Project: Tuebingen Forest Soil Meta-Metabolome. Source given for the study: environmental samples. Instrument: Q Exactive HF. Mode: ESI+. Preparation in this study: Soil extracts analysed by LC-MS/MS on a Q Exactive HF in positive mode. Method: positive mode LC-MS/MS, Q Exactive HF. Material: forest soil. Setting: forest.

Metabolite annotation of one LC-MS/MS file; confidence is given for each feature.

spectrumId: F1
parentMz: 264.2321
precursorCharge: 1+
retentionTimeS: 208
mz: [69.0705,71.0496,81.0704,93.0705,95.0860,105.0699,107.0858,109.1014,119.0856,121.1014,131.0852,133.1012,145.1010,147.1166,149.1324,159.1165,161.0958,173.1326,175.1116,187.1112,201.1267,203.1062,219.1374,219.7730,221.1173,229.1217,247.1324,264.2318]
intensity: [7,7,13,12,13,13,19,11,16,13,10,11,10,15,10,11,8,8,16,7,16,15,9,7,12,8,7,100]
label: ["C5H9+ (C12H21NO lost)","C4H7O+ (C13H23N lost)","C6H9+ (C11H21NO lost)","C7H9+ (C10H21NO lost)","C7H11+ (C10H19NO lost)","C8H9+ (C9H21NO lost)","C8H11+ (C9H19NO lost)","C8H13+ (C9H17NO lost)","C9H11+ (C8H19NO lost)",null,null,null,null,null,"C11H17+ (C6H13NO lost)",null,null,null,null,null,null,null,null,null,null,null,null,"C17H30NO+ (precursor)"]
ID: Composition C17H30NO+; not identified further.

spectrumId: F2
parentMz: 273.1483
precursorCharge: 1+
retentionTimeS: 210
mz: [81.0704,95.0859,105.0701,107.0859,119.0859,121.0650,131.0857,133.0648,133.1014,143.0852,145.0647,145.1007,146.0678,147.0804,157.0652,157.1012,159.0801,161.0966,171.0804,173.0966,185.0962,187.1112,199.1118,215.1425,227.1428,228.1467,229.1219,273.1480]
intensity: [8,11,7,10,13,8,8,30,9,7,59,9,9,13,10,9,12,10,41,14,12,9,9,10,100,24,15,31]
label: ["C6H9+ (C11H12O3 lost)","C7H11+ (C10H10O3 lost)","C8H9+ (C9H12O3 lost)","C8H11+ (C9H10O3 lost)","C9H11+ (C8H10O3 lost)","C8H9O+ (C9H12O2 lost)",null,"C9H9O+ (C8H12O2 lost)",null,"C11H11+ (C6H10O3 lost)","C10H9O+ (C7H12O2 lost)",null,null,"C10H11O+ (C7H10O2 lost)","C11H9O+ (C6H12O2 lost)","C12H13+ (C5H8O3 lost)","C11H11O+ (C6H10O2 lost)","C11H13O+ (C6H8O2 lost)","C12H11O+ (C5H10O2 lost)","C12H13O+ (C5H8O2 lost)","C13H13O+ (C4H8O2 lost)","C13H15O+ (C4H6O2 lost)","C14H15O+ (C3H6O2 lost)","C15H19O+ (C2H2O2 lost)","C16H19O+ (CH2O2 lost)",null,"C15H17O2+ (C2H4O lost)","C17H21O3+ (precursor)"]
ID: Composition C17H21O3+; not identified further.

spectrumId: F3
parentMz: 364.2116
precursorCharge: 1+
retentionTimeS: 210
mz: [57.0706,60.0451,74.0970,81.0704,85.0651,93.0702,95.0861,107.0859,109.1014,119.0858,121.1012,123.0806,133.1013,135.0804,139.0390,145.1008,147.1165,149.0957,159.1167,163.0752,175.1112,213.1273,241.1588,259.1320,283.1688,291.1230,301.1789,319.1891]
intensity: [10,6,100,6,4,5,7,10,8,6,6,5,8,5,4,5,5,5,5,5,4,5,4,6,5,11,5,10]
label: ["C4H9+",null,null,"C6H9+","C5H9O+","C7H9+","C7H11+","C8H11+","C8H13+","C9H11+",null,"C8H11O+",null,"C9H11O+","C7H7O3+",null,null,null,null,"C10H11O2+","C12H15O+ (C8H15NO4 lost)","C15H17O+ (C5H13NO4 lost)","C17H21O+ (C3H9NO4 lost)",null,"C19H23O2+ (CH7NO3 lost)","C16H19O5+ (C4H11N lost)",null,null]
ID: Composition C20H30NO5+; not identified further.

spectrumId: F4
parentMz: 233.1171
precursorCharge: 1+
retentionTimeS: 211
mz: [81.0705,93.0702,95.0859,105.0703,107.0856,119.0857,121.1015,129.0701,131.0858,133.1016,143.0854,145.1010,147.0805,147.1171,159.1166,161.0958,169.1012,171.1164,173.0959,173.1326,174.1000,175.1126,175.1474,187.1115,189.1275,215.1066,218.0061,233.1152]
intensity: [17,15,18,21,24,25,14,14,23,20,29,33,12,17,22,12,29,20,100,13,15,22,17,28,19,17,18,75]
label: ["C6H9+ (C8H8O3 lost)","C7H9+ (C7H8O3 lost)","C7H11+ (C7H6O3 lost)","C8H9+ (C6H8O3 lost)","C8H11+ (C6H6O3 lost)","C9H11+ (C5H6O3 lost)",null,"C10H9+ (C4H8O3 lost)",null,null,"C11H11+ (C3H6O3 lost)",null,"C10H11O+ (C4H6O2 lost)",null,null,"C11H13O+ (C3H4O2 lost)","C13H13+ (CH2O2 + H2O lost)","C13H15+ (CH2O3 lost)","C12H13O+ (C2H4O2 lost)",null,null,"C12H15O+ (C2H2O2 lost)",null,"C13H15O+ (CH2O2 lost)","C13H17O+ (CO2 lost)","C14H15O2+ (H2O lost)",null,"C14H17O3+ (precursor)"]
ID: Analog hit: Damsin | C=C1C(=O)OC2C1CCC(C)C1CCC(=O)C12C | [M+H]+ | delta -16.0313 | -CH4. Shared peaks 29, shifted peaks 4. Likely C14H16O3, observed as [M+H]+. Treat the relationship as a lead only.

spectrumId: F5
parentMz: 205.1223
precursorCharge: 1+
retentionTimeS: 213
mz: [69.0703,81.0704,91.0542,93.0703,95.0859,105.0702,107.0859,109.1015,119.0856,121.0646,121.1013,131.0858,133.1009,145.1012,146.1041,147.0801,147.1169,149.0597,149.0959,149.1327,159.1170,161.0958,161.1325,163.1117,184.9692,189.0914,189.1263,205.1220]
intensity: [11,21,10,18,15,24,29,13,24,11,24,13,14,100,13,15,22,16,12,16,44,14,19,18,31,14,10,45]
label: ["C5H9+ (C8H8O2 lost)","C6H9+ (C7H8O2 lost)","C7H7+ (C6H10O2 lost)","C7H9+ (C6H8O2 lost)","C7H11+ (C6H6O2 lost)","C8H9+ (C5H8O2 lost)","C8H11+ (C5H6O2 lost)","C8H13+ (C5H4O2 lost)","C9H11+ (C4H6O2 lost)","C8H9O+ (C5H8O lost)",null,null,null,null,null,"C10H11O+ (C3H6O lost)",null,"C9H9O2+ (C4H8 lost)",null,"C11H17+ (C2O2 lost)",null,"C11H13O+ (C2H4O lost)","C12H17+ (CO2 lost)","C11H15O+ (C2H2O lost)",null,"C12H13O2+ (CH4 lost)",null,"C13H17O2+ (precursor)"]
ID: Composition C13H17O2+; not identified further.

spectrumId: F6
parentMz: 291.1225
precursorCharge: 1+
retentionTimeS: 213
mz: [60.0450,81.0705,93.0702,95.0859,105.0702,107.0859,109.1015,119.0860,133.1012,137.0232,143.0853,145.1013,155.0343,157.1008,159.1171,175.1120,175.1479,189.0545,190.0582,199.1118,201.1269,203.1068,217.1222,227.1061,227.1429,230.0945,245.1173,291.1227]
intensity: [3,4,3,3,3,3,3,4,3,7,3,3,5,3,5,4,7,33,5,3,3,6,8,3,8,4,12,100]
label: [null,"C6H9+","C7H9+ (C9H10O5 lost)","C7H11+ (C9H8O5 lost)","C8H9+ (C8H10O5 lost)","C8H11+ (C8H8O5 lost)","C8H13+ (C8H6O5 lost)","C9H11+ (C7H8O5 lost)",null,"C7H5O3+ (C9H14O2 lost)","C11H11+ (C5H8O5 lost)",null,"C7H7O4+ (C9H12O lost)","C12H13+ (C4H6O5 lost)",null,"C12H15O+ (C4H4O4 lost)","C13H19+ (C3O5 lost)","C11H9O3+ (C5H10O2 lost)",null,"C14H15O+ (C2H4O4 lost)","C14H17O+ (C2H2O4 lost)","C13H15O2+ (C3H4O3 lost)","C14H17O2+ (C2H2O3 lost)","C15H15O2+ (CH2O2 + H2O lost)",null,"C14H14O3+•","C15H17O3+ (CH2O2 lost)","C16H19O5+ (precursor)"]
ID: Likely formula C16H18O5 ([M+H]+, ion C16H19O5+).

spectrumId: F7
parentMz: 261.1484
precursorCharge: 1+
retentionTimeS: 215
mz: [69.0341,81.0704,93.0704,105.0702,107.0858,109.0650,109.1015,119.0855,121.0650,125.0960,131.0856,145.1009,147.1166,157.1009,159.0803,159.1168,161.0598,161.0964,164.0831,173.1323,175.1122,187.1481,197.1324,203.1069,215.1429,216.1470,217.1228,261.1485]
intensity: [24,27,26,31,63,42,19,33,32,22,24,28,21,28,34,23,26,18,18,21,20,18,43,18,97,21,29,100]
label: ["C4H5O+ (C12H16O2 lost)","C6H9+ (C10H12O3 lost)","C7H9+ (C9H12O3 lost)","C8H9+ (C8H12O3 lost)","C8H11+ (C8H10O3 lost)","C7H9O+ (C9H12O2 lost)","C8H13+ (C8H8O3 lost)","C9H11+ (C7H10O3 lost)","C8H9O+ (C8H12O2 lost)","C8H13O+ (C8H8O2 lost)",null,null,null,"C12H13+ (C4H8O3 lost)","C11H11O+ (C5H10O2 lost)",null,"C10H9O2+ (C6H12O lost)","C11H13O+ (C5H8O2 lost)","C10H12O2+•",null,"C12H15O+ (C4H6O2 lost)","C14H19+ (C2H2O3 lost)","C15H17+ (CH2O2 + H2O lost)","C13H15O2+ (C3H6O lost)","C15H19O+ (CH2O2 lost)",null,"C14H17O2+ (C2H4O lost)","C16H21O3+ (precursor)"]
ID: Composition C16H21O3+; not identified further.

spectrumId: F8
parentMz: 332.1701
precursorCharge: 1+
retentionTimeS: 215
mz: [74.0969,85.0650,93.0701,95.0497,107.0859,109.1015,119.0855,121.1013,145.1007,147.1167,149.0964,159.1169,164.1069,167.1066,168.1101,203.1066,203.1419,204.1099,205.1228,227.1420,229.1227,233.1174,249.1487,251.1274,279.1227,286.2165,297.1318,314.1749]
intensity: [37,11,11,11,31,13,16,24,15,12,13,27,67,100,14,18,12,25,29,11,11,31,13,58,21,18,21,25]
label: [null,"C5H9O+","C7H9+","C6H7O+","C8H11+","C8H13+","C9H11+",null,null,null,null,null,"C10H14NO+ (C5H12O6 lost)","C10H15O2+ (C5H11NO5 lost)",null,"C13H15O2+ (C2H11NO5 lost)",null,null,"C13H17O2+ (C2H9NO5 lost)",null,null,"C14H17O3+ (CH9NO4 lost)",null,"C14H19O4+ (CH7NO3 lost)","C15H19O5+ (2 H2O + NH3 lost)",null,null,null]
ID: Composition C15H26NO7+; not identified further.

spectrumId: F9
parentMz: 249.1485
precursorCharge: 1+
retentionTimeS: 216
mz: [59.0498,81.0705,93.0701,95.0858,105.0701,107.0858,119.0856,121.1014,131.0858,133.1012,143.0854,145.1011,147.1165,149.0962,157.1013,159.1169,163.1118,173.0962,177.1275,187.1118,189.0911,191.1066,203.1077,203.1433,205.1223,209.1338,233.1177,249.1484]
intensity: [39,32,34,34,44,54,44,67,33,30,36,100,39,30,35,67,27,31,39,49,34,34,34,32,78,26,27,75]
label: [null,"C6H9+ (C9H12O3 lost)","C7H9+ (C8H12O3 lost)","C7H11+ (C8H10O3 lost)","C8H9+ (C7H12O3 lost)","C8H11+ (C7H10O3 lost)","C9H11+ (C6H10O3 lost)",null,null,null,"C11H11+ (C4H10O3 lost)",null,null,null,"C12H13+ (C3H8O3 lost)",null,"C11H15O+ (C4H6O2 lost)","C12H13O+ (C3H8O2 lost)","C12H17O+ (C3H4O2 lost)","C13H15O+ (C2H6O2 lost)","C12H13O2+ (C3H8O lost)","C12H15O2+ (C3H6O lost)",null,"C14H19O+ (CH2O2 lost)","C13H17O2+ (C2H4O lost)",null,null,"C15H21O3+ (precursor)"]
ID: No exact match. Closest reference: Walleminone, C=C1CC(O)C(O)C(C)C(=O)CC2C1CC2(C)C ([M+H-H2O]+ 235.1693), shifted by +13.9793 (+O -H2). 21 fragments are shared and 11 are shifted. That gives C15H21O3+. The link is tentative.

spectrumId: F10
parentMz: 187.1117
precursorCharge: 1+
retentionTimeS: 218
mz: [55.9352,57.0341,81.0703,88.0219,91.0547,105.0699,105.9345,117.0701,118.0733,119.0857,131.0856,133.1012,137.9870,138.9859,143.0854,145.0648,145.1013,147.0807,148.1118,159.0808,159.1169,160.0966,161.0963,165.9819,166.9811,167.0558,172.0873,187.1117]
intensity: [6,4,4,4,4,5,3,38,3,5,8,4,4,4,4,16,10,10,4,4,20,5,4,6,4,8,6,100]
label: [null,"C3H5O+ (C10H10 lost)","C6H9+ (C7H6O lost)",null,"C7H7+ (C6H8O lost)","C8H9+ (C5H6O lost)",null,"C9H9+ (C4H6O lost)",null,"C9H11+ (C4H4O lost)",null,null,null,null,"C11H11+ (C2H4O lost)","C10H9O+ (C3H6 lost)",null,"C10H11O+ (C3H4 lost)",null,"C11H11O+ (C2H4 lost)",null,null,"C11H13O+ (C2H2 lost)",null,null,null,null,"C13H15O+ (precursor)"]
ID: Composition C13H15O+; not identified further. May be an in-source fragment of F9.

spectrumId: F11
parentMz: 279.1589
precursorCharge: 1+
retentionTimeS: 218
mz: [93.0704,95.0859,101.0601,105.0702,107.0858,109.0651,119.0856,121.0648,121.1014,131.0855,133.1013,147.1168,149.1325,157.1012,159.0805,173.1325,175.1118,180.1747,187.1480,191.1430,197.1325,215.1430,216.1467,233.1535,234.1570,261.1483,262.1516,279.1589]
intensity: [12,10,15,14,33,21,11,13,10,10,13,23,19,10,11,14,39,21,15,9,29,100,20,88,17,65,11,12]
label: ["C7H9+ (C9H14O4 lost)","C7H11+ (C9H12O4 lost)",null,"C8H9+ (C8H14O4 lost)","C8H11+ (C8H12O4 lost)","C7H9O+ (C9H14O3 lost)","C9H11+ (C7H12O4 lost)","C8H9O+ (C8H14O3 lost)",null,null,null,null,null,"C12H13+ (C4H10O4 lost)","C11H11O+ (C5H12O3 lost)",null,"C12H15O+ (C4H8O3 lost)",null,"C14H19+ (C2H4O4 lost)",null,"C15H17+ (CH6O4 lost)","C15H19O+ (CH2O2 + H2O lost)",null,"C15H21O2+ (CH2O2 lost)",null,"C16H21O3+ (H2O lost)",null,"C16H23O4+ (precursor)"]
ID: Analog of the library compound (CC(C(=O)O)=C1CCC2(C)CCC(O)C(C)C2C1=O); mass difference +12.0000, +C. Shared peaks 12, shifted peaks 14. So [M+H]+ of C16H22O4. The link is tentative.

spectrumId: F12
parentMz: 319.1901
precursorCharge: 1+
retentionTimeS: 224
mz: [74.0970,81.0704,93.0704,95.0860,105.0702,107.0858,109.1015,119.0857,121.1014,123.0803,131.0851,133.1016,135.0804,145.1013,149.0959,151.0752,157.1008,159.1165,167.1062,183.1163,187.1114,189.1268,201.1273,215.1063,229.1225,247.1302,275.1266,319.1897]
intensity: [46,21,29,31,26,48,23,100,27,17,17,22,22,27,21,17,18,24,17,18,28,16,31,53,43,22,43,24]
label: [null,"C6H9+","C7H9+","C7H11+","C8H9+","C8H11+","C8H13+","C9H11+",null,"C8H11O+ (C11H16O3 lost)",null,null,"C9H11O+ (C10H16O3 lost)",null,null,"C9H11O2+ (C10H16O2 lost)","C12H13+ (C7H14O4 lost)",null,"C10H15O2+ (C9H12O2 lost)","C14H15+ (C5H12O4 lost)","C13H15O+ (C6H12O3 lost)","C13H17O+ (C6H10O3 lost)","C14H17O+ (C5H10O3 lost)","C14H15O2+ (C5H12O2 lost)","C15H17O2+ (C4H10O2 lost)",null,null,"C19H27O4+ (precursor)"]
ID: Composition C19H27O4+; not identified further.

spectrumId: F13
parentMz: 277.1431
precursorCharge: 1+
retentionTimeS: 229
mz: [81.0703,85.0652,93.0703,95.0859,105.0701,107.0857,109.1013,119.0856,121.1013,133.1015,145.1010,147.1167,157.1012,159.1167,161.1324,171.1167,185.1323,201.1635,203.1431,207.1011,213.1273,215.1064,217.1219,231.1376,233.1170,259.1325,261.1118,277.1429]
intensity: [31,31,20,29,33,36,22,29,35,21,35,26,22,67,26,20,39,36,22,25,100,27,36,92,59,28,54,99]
label: ["C6H9+ (C10H12O4 lost)","C5H9O+ (C11H12O3 lost)","C7H9+ (C9H12O4 lost)","C7H11+ (C9H10O4 lost)","C8H9+ (C8H12O4 lost)","C8H11+ (C8H10O4 lost)","C8H13+ (C8H8O4 lost)","C9H11+ (C7H10O4 lost)",null,null,null,null,"C12H13+ (C4H8O4 lost)",null,"C12H17+ (C4H4O4 lost)","C13H15+ (C3H6O4 lost)","C14H17+ (C2H4O4 lost)",null,"C14H19O+ (C2H2O3 lost)","C12H15O3+ (C4H6O lost)","C15H17O+ (CH2O2 + H2O lost)","C14H15O2+ (C2H6O2 lost)","C14H17O2+ (C2H4O2 lost)","C15H19O2+ (CH2O2 lost)","C14H17O3+ (C2H4O lost)","C16H19O3+ (H2O lost)","C15H17O4+ (CH4 lost)","C16H21O4+ (precursor)"]
ID: Composition C16H21O4+; not identified further.

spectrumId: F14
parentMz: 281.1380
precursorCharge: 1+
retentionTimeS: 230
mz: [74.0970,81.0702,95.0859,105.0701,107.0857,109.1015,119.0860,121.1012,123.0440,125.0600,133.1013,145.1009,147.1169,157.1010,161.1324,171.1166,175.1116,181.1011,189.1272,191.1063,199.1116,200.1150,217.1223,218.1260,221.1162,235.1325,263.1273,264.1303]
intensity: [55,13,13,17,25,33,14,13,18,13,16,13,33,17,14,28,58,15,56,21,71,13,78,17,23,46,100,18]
label: [null,"C6H9+","C7H11+ (C8H10O5 lost)","C8H9+ (C7H12O5 lost)","C8H11+ (C7H10O5 lost)","C8H13+ (C7H8O5 lost)","C9H11+ (C6H10O5 lost)",null,"C7H7O2+ (C8H14O3 lost)","C7H9O2+ (C8H12O3 lost)",null,null,null,"C12H13+ (C3H8O5 lost)","C12H17+ (C3H4O5 lost)","C13H15+ (C2H6O5 lost)","C12H15O+ (C3H6O4 lost)","C14H13+ (CH8O5 lost)","C13H17O+ (C2H4O4 lost)","C12H15O2+ (C3H6O3 lost)","C14H15O+ (CH6O4 lost)",null,"C14H17O2+ (CH2O2 + H2O lost)",null,null,"C14H19O3+ (CH2O2 lost)","C15H19O4+ (H2O lost)",null]
ID: Likely formula C15H20O5 ([M+H]+, ion C15H21O5+).

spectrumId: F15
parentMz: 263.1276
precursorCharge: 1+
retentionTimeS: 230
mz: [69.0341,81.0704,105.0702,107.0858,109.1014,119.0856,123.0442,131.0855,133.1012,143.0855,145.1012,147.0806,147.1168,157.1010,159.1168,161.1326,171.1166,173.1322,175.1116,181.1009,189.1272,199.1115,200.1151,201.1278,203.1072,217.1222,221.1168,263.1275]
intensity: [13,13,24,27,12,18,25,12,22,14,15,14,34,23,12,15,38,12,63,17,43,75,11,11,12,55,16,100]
label: ["C4H5O+ (C11H14O3 lost)","C6H9+ (C9H10O4 lost)","C8H9+ (C7H10O4 lost)","C8H11+ (C7H8O4 lost)","C8H13+ (C7H6O4 lost)","C9H11+ (C6H8O4 lost)","C7H7O2+ (C8H12O2 lost)",null,null,"C11H11+ (C4H8O4 lost)",null,"C10H11O+ (C5H8O3 lost)",null,"C12H13+ (C3H6O4 lost)",null,"C12H17+ (C3H2O4 lost)","C13H15+ (C2H4O4 lost)",null,"C12H15O+ (C3H4O3 lost)","C14H13+ (CH6O4 lost)","C13H17O+ (C2H2O3 lost)","C14H15O+ (CH2O2 + H2O lost)",null,"C14H17O+ (CH2O3 lost)","C13H15O2+ (C2H4O2 lost)","C14H17O2+ (CH2O2 lost)","C13H17O3+ (C2H2O lost)","C15H19O4+ (precursor)"]
ID: Composition C15H19O4+; not identified further. Co-elutes with F14, which gives this ion as a fragment: possibly formed in the source.

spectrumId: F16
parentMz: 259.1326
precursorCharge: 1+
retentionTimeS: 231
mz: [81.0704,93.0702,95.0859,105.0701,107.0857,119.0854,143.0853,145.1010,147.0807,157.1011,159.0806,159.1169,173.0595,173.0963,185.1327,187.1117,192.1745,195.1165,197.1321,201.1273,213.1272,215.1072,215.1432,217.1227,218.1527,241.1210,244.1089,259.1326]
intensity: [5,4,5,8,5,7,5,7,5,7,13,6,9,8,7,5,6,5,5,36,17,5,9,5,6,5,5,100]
label: ["C6H9+ (C10H10O3 lost)","C7H9+ (C9H10O3 lost)","C7H11+ (C9H8O3 lost)","C8H9+ (C8H10O3 lost)","C8H11+ (C8H8O3 lost)","C9H11+ (C7H8O3 lost)","C11H11+ (C5H8O3 lost)",null,"C10H11O+ (C6H8O2 lost)","C12H13+ (C4H6O3 lost)","C11H11O+ (C5H8O2 lost)",null,"C11H9O2+ (C5H10O lost)","C12H13O+ (C4H6O2 lost)","C14H17+ (C2H2O3 lost)","C13H15O+ (C3H4O2 lost)",null,"C15H15+ (CH2O2 + H2O lost)","C15H17+ (CH2O3 lost)","C14H17O+ (C2H2O2 lost)","C15H17O+ (CH2O2 lost)","C14H15O2+ (C2H4O lost)","C15H19O+ (CO2 lost)","C14H17O2+ (C2H2O lost)",null,null,"C15H16O3+•","C16H19O3+ (precursor)"]
ID: Composition C16H19O3+; not identified further. Possibly an in-source product of F13.

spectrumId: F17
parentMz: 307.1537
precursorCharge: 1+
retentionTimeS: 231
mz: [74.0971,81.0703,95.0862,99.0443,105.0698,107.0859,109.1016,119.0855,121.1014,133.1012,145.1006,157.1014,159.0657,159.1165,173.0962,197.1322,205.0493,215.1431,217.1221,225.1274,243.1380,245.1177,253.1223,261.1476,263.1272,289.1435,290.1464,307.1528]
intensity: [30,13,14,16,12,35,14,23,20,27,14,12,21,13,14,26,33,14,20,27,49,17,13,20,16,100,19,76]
label: [null,"C6H9+","C7H11+","C5H7O2+","C8H9+","C8H11+","C8H13+ (C9H10O5 lost)","C9H11+ (C8H12O5 lost)",null,null,null,"C12H13+ (C5H10O5 lost)","C7H11O4+ (C10H12O lost)",null,"C12H13O+ (C5H10O4 lost)","C15H17+ (C2H6O5 lost)","C11H9O4+ (C6H14O lost)","C15H19O+ (C2H4O4 lost)","C14H17O2+ (C3H6O3 lost)","C16H17O+ (CH6O4 lost)","C16H19O2+ (CH2O2 + H2O lost)","C15H17O3+ (C2H6O2 lost)","C17H17O2+ (3 H2O lost)",null,null,"C17H21O4+ (H2O lost)",null,"C17H23O5+ (precursor)"]
ID: Likely formula C17H22O5 ([M+H]+, ion C17H23O5+).
Structure candidates for C17H22O5 [M+H]+, most likely first: Tenulin, CC1CC2OC(=O)C3(C)C2C(OC3(C)O)C2(C)C(=O)C=CC12 (23%) | CC1CCC23C4C(=O)OC2(C1)OC1OC(=O)C4C1(C)C3(C)C (5%) | not listed (72%)

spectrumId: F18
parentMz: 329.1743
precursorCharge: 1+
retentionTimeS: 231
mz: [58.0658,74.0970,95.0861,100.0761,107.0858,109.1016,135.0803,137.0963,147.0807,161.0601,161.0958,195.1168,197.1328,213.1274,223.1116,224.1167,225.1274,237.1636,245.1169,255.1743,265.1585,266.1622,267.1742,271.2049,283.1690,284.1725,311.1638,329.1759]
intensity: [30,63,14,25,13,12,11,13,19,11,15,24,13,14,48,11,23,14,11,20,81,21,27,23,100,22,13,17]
label: [null,null,"C7H11+",null,"C8H11+","C8H13+","C9H11O+ (C11H14O3 lost)","C9H13O+ (C11H12O3 lost)","C10H11O+ (C10H14O3 lost)","C10H9O2+ (C10H16O2 lost)","C11H13O+ (C9H12O3 lost)","C15H15+ (C5H10O4 lost)","C15H17+ (C5H8O4 lost)","C15H17O+ (C5H8O3 lost)","C16H15O+ (C4H10O3 lost)",null,"C16H17O+ (C4H8O3 lost)","C18H21+ (C2H4O4 lost)","C15H17O3+ (C5H8O lost)","C18H23O+ (C2H2O3 lost)","C19H21O+ (CH2O2 + H2O lost)",null,"C19H23O+ (CH2O3 lost)",null,"C19H23O2+ (CH2O2 lost)",null,"C20H23O3+ (H2O lost)","C20H25O4+ (precursor)"]
ID: Composition C20H25O4+; not identified further.

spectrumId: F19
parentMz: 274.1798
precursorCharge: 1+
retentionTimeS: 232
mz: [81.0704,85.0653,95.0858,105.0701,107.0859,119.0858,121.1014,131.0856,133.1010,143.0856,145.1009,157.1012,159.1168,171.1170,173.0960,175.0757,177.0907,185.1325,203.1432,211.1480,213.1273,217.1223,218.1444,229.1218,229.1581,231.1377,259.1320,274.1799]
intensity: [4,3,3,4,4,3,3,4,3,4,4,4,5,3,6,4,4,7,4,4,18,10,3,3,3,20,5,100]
label: ["C6H9+ (C11H15NO2 lost)","C5H9O+ (C12H15NO lost)","C7H11+ (C10H13NO2 lost)","C8H9+ (C9H15NO2 lost)","C8H11+ (C9H13NO2 lost)","C9H11+ (C8H13NO2 lost)",null,null,null,"C11H11+ (C6H13NO2 lost)",null,"C12H13+ (C5H11NO2 lost)",null,"C13H15+ (C4H9NO2 lost)","C12H13O+ (C5H11NO lost)","C11H11O2+ (C6H13N lost)","C11H13O2+ (C6H11N lost)","C14H17+ (C3H7NO2 lost)","C14H19O+ (C3H5NO lost)","C16H19+ (CH5NO2 lost)","C15H17O+ (C2H7NO lost)","C14H17O2+ (C3H7N lost)",null,"C15H17O2+ (C2H7N lost)","C16H21O+ (CH3NO lost)","C15H19O2+ (C2H5N lost)",null,"C17H24NO2+ (precursor)"]
ID: Composition C17H24NO2+; not identified further.

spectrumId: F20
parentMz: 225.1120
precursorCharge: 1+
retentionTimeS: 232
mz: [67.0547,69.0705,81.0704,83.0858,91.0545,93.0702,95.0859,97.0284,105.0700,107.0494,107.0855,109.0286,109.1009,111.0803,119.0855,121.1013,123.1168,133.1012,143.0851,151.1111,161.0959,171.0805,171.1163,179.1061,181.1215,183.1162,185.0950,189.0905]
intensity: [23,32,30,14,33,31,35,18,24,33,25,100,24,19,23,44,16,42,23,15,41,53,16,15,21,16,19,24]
label: ["C5H7+ (C7H10O4 lost)","C5H9+ (C7H8O4 lost)","C6H9+ (C6H8O4 lost)","C6H11+ (C6H6O4 lost)","C7H7+ (C5H10O4 lost)","C7H9+ (C5H8O4 lost)","C7H11+ (C5H6O4 lost)","C5H5O2+ (C7H12O2 lost)","C8H9+ (C4H8O4 lost)","C7H7O+ (C5H10O3 lost)","C8H11+ (C4H6O4 lost)","C6H5O2+ (C6H12O2 lost)","C8H13+ (C4H4O4 lost)","C7H11O+ (C5H6O3 lost)","C9H11+ (C3H6O4 lost)",null,null,null,"C11H11+ (CH6O4 lost)","C10H15O+ (C2H2O3 lost)","C11H13O+ (CH2O2 + H2O lost)","C12H11O+ (3 H2O lost)",null,"C11H15O2+ (CH2O2 lost)",null,null,null,"C12H13O2+ (2 H2O lost)"]
ID: Likely formula C12H16O4 ([M+H]+, ion C12H17O4+).
Structure candidates for C12H16O4 [M+H]+, most likely first: 7-(2,5-dioxocyclopent-3-en-1-yl)heptanoic acid, O=C(O)CCCCCCC1C(=O)C=CC1=O (37%) | not listed (63%)

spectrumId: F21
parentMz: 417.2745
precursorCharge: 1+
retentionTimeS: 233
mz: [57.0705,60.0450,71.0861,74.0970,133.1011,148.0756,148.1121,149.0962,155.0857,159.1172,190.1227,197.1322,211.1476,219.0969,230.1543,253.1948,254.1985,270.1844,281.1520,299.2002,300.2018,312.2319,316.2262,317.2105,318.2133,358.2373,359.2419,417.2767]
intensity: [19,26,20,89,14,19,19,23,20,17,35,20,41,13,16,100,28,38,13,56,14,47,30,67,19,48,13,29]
label: ["C4H9+","C2H6NO+","C5H11+","C4H12N+",null,"C9H10NO+","C10H14N+",null,"C12H11+",null,"C12H16NO+","C15H17+","C16H19+",null,"C15H20NO+ (C9H17NO3 lost)","C19H25+ (C5H12N2O4 lost)",null,null,null,"C20H27O2+ (C4H10N2O2 lost)",null,"C21H30NO+ (C3H7NO3 lost)",null,null,null,"C22H32NO3+ (C2H5NO lost)",null,"C24H37N2O4+ (precursor)"]
ID: Composition C24H37N2O4+; not identified further. This ion alone may not settle the call.

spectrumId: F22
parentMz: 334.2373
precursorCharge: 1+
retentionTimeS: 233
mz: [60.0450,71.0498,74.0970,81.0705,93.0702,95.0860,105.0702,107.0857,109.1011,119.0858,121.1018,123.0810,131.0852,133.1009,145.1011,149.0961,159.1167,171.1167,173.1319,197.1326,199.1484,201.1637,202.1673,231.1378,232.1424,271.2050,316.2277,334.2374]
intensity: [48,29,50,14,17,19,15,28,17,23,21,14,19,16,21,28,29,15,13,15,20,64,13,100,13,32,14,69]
label: ["C2H6NO+","C4H7O+","C4H12N+","C6H9+","C7H9+","C7H11+","C8H9+","C8H11+","C8H13+","C9H11+",null,"C8H11O+",null,null,null,null,null,"C13H15+ (C7H17NO3 lost)",null,null,"C15H19+ (C5H13NO3 lost)","C15H21+ (C5H11NO3 lost)",null,"C15H19O2+ (C5H13NO lost)",null,null,"C20H30NO2+ (H2O lost)","C20H32NO3+ (precursor)"]
ID: Composition C20H32NO3+; not identified further.
